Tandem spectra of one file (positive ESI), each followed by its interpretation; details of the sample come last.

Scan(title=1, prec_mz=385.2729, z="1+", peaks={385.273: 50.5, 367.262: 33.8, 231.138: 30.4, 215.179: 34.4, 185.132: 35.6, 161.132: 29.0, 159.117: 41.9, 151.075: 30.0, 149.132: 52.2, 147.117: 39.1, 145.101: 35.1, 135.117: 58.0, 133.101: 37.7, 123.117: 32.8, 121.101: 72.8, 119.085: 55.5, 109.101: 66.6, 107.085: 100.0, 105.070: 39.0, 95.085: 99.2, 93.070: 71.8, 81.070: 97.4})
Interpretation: The ion is C25H37O3+. Class: Prenol lipids. RT 331 s.
Peak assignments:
- 81.070 = C6H9+
- 93.070 = C7H9+
- 95.085 = C7H11+
- 105.070 = C8H9+
- 107.085 = C8H11+
- 109.101 = C8H13+
- 119.085 = C9H11+
- 123.117 = C9H15+
- 133.101 = C10H13+
- 135.117 = C10H15+
- 145.101 = C11H13+
- 147.117 = C11H15+
- 149.132 = C11H17+
- 151.075 = C9H11O2+
- 159.117 = C12H15+
- 161.132 = C12H17+
- 185.132 = C14H17+
- 215.179 = C16H23+
- 231.138 = C15H19O2+
- 367.262 = C25H35O2+
- 385.273 = C25H37O3+ precursor

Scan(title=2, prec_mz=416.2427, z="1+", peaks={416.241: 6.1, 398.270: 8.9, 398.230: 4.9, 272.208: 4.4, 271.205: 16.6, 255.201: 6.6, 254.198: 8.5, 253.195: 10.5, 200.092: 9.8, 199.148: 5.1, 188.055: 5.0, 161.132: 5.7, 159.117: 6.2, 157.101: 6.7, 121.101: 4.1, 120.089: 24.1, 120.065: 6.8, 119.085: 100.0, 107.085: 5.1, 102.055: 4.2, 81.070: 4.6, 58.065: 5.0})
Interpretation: The ion is C24H34NO5+. RT 339 s.
Peak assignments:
- 58.065 = C3H8N+
- 81.070 = C6H9+
- 102.055 = C4H8NO2+
- 107.085 = C8H11+
- 119.085 = C9H11+
- 120.065 = C4H10NO3+
- 157.101 = C12H13+
- 159.117 = C12H15+
- 161.132 = C12H17+
- 188.055 = C7H10NO5+
- 199.148 = C15H19+
- 200.092 = C9H14NO4+
- 253.195 = C19H25+
- 271.205 = C19H27O+
- 416.241 = C24H34NO5+ precursor

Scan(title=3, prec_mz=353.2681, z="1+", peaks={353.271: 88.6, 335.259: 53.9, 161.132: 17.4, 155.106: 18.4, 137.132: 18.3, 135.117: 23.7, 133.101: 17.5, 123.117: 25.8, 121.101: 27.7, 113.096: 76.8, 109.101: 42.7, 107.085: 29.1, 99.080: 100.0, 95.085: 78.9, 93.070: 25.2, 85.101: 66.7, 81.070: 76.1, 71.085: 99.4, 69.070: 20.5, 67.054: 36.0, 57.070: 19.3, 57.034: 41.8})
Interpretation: Level 4: C21H36O4 | [M+H]+. RT 339 s.
Peak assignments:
- 57.034 = C3H5O+
- 57.070 = C4H9+
- 67.054 = C5H7+
- 69.070 = C5H9+
- 71.085 = C5H11+
- 81.070 = C6H9+
- 85.101 = C6H13+
- 93.070 = C7H9+
- 95.085 = C7H11+
- 99.080 = C6H11O+
- 107.085 = C8H11+
- 109.101 = C8H13+
- 113.096 = C7H13O+
- 123.117 = C9H15+
- 133.101 = C10H13+
- 135.117 = C10H15+
- 137.132 = C10H17+
- 155.106 = C9H15O2+
- 161.132 = C12H17+
- 335.259 = C21H35O3+
- 353.271 = C21H37O4+ precursor

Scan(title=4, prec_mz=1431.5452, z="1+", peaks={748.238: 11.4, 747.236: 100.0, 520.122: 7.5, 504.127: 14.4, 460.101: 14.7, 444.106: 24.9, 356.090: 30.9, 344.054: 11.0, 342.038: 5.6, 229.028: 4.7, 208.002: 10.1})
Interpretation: No confident match or formula. RT 329 s.

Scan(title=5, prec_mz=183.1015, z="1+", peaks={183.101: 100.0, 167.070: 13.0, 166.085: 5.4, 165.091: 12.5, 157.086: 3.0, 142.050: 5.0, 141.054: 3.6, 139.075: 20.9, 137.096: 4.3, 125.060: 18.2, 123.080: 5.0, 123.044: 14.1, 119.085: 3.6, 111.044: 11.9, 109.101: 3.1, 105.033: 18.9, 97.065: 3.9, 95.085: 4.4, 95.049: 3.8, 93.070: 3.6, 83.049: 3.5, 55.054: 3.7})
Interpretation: The ion is C10H15O3+. RT 335 s.
Peak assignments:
- 55.054 = C4H7+
- 83.049 = C5H7O+
- 93.070 = C7H9+
- 95.049 = C6H7O+
- 95.085 = C7H11+
- 97.065 = C6H9O+
- 105.033 = C7H5O+
- 109.101 = C8H13+
- 111.044 = C6H7O2+
- 119.085 = C9H11+
- 123.044 = C7H7O2+
- 123.080 = C8H11O+
- 125.060 = C7H9O2+
- 137.096 = C9H13O+
- 139.075 = C8H11O2+
- 141.054 = C7H9O3+
- 157.086 = C8H13O3+
- 165.091 = C10H13O2+
- 167.070 = C9H11O3+
- 183.101 = C10H15O3+ precursor

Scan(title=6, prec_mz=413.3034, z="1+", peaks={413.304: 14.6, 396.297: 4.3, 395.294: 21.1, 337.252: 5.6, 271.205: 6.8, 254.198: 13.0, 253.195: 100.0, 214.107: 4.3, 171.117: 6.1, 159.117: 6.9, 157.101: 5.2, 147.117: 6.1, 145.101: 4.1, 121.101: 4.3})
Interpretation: The ion is C27H41O3+. RT 337 s.
Peak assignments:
- 145.101 = C11H13+
- 147.117 = C11H15+
- 157.101 = C12H13+
- 159.117 = C12H15+
- 171.117 = C13H15+
- 253.195 = C19H25+
- 271.205 = C19H27O+
- 337.252 = C24H33O+
- 395.294 = C27H39O2+
- 413.304 = C27H41O3+ precursor

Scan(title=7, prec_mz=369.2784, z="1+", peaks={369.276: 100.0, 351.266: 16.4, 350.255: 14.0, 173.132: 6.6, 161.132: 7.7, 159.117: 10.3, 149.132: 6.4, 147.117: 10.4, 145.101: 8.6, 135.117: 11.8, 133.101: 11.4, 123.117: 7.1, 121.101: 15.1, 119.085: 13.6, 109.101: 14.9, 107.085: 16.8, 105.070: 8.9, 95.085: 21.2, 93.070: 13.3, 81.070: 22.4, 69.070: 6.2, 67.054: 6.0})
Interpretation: The ion is C25H37O2+. RT 332 s.
Peak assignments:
- 67.054 = C5H7+
- 69.070 = C5H9+
- 81.070 = C6H9+
- 93.070 = C7H9+
- 95.085 = C7H11+
- 105.070 = C8H9+
- 107.085 = C8H11+
- 109.101 = C8H13+
- 119.085 = C9H11+
- 123.117 = C9H15+
- 133.101 = C10H13+
- 135.117 = C10H15+
- 145.101 = C11H13+
- 147.117 = C11H15+
- 149.132 = C11H17+
- 159.117 = C12H15+
- 161.132 = C12H17+
- 173.132 = C13H17+
- 369.276 = C25H37O2+ precursor

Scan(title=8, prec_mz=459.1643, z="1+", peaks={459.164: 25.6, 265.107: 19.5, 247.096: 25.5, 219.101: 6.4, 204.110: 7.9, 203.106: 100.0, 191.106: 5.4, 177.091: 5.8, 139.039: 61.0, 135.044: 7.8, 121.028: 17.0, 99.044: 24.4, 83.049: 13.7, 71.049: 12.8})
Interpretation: The ion is best explained as C24H27O9+. RT 331 s.
Peak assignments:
- 71.049 = C4H7O+
- 83.049 = C5H7O+
- 99.044 = C5H7O2+
- 121.028 = C7H5O2+
- 135.044 = C8H7O2+
- 139.039 = C7H7O3+
- 177.091 = C11H13O2+
- 191.106 = C12H15O2+
- 203.106 = C13H15O2+
- 219.101 = C13H15O3+
- 247.096 = C14H15O4+
- 265.107 = C14H17O5+
- 459.164 = C24H27O9+ precursor

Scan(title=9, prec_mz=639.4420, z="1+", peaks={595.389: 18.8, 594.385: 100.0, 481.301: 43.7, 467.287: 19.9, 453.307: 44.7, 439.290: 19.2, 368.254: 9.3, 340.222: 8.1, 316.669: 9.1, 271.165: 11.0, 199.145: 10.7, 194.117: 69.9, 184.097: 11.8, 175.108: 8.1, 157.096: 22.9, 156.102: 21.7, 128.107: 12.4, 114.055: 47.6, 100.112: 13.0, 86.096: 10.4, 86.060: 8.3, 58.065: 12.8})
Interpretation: Tentative composition C32H59N6O7+. RT 330 s.
Peak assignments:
- 58.065 = C3H8N+
- 86.060 = C4H8NO+
- 86.096 = C5H12N+
- 100.112 = C6H14N+
- 114.055 = C5H8NO2+
- 128.107 = C7H14NO+
- 156.102 = C8H14NO2+
- 157.096 = C7H13N2O2+
- 175.108 = C7H15N2O3+
- 184.097 = C9H14NO3+
- 194.117 = C11H16NO2+
- 271.165 = C13H23N2O4+
- 340.222 = C17H30N3O4+
- 368.254 = C19H34N3O4+
- 439.290 = C22H39N4O5+
- 453.307 = C23H41N4O5+
- 467.287 = C23H39N4O6+
- 481.301 = C24H41N4O6+
- 594.385 = C30H52N5O7+

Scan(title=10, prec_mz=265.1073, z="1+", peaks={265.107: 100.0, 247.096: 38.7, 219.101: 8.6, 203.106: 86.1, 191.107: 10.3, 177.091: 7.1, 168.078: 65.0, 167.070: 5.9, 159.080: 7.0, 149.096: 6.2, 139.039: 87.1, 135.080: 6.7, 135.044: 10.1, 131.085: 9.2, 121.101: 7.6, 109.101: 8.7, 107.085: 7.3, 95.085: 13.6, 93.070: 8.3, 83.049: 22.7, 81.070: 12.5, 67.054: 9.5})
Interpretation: The ion is C14H17O5+. RT 341 s.
Peak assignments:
- 67.054 = C5H7+
- 81.070 = C6H9+
- 83.049 = C5H7O+
- 93.070 = C7H9+
- 95.085 = C7H11+
- 107.085 = C8H11+
- 109.101 = C8H13+
- 131.085 = C10H11+
- 135.044 = C8H7O2+
- 135.080 = C9H11O+
- 139.039 = C7H7O3+
- 149.096 = C10H13O+
- 159.080 = C11H11O+
- 167.070 = C9H11O3+
- 168.078 = C9H12O3+•
- 177.091 = C11H13O2+
- 191.107 = C12H15O2+
- 203.106 = C13H15O2+
- 219.101 = C13H15O3+
- 247.096 = C14H15O4+
- 265.107 = C14H17O5+ precursor

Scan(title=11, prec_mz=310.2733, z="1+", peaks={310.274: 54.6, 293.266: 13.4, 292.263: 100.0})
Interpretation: The ion is C19H36NO2+. RT 330 s.
Peak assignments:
- 292.263 = C19H34NO+
- 310.274 = C19H36NO2+ precursor

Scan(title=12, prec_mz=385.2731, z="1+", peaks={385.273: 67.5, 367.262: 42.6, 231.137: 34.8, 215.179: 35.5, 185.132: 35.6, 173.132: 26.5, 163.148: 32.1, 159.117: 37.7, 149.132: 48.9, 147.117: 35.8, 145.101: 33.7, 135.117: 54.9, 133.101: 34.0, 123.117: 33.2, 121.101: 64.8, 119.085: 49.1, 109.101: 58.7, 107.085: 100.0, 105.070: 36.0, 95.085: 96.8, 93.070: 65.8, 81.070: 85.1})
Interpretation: The ion is C25H37O3+. Class: Prenol lipids. RT 341 s.
Peak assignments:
- 81.070 = C6H9+
- 93.070 = C7H9+
- 95.085 = C7H11+
- 105.070 = C8H9+
- 107.085 = C8H11+
- 109.101 = C8H13+
- 119.085 = C9H11+
- 123.117 = C9H15+
- 133.101 = C10H13+
- 135.117 = C10H15+
- 145.101 = C11H13+
- 147.117 = C11H15+
- 149.132 = C11H17+
- 159.117 = C12H15+
- 163.148 = C12H19+
- 173.132 = C13H17+
- 185.132 = C14H17+
- 215.179 = C16H23+
- 231.137 = C15H19O2+
- 367.262 = C25H35O2+
- 385.273 = C25H37O3+ precursor

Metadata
Source: Alternaria
Instrument: Q Exactive
Study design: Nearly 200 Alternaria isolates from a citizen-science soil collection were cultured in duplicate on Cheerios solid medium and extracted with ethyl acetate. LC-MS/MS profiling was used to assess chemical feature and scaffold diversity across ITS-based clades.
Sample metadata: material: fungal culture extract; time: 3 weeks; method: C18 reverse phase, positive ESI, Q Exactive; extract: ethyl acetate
Study: Chemical and Genetic Fungal Diversity
Tags: LCMS, ALTERNARIA
MassIVE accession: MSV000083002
